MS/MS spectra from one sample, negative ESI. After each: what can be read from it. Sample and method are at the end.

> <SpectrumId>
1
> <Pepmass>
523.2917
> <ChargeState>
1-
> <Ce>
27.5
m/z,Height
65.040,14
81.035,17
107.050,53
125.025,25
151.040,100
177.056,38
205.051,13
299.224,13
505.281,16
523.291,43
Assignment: Ion C28H43O9-, likely [M-H]- of C28H44O9; structure open.
Peak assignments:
  65.040 = C5H5-
  81.035 = C5H5O-
  107.050 = C7H7O-
  125.025 = C6H5O3-
  151.040 = C8H7O3-
  177.056 = C10H9O3-
  205.051 = C11H9O4-
  505.281 = C28H41O8-
  523.291 = C28H43O9- precursor

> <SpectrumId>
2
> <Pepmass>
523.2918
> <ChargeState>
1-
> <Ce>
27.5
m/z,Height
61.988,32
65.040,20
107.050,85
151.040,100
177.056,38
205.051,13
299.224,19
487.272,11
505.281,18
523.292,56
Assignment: Ion formula C28H43O9-; adduct and structure open.
Peak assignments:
  65.040 = C5H5-
  107.050 = C7H7O-
  151.040 = C8H7O3-
  177.056 = C10H9O3-
  205.051 = C11H9O4-
  299.224 = C17H31O4-
  487.272 = C28H39O7-
  505.281 = C28H41O8-
  523.292 = C28H43O9- precursor

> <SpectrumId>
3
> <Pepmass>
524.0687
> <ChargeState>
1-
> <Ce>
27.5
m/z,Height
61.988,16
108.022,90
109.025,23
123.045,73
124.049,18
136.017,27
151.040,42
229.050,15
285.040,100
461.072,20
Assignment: The ion is best explained as C21H18NO15-.
Peak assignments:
  108.022 = C6H4O2-•
  123.045 = C7H7O2-
  136.017 = C7H4O3-•
  151.040 = C8H7O3-
  229.050 = C13H9O4-
  285.040 = C15H9O6-

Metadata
Study organism: Persicaria chinensis
Instrument: Q Exactive
Title: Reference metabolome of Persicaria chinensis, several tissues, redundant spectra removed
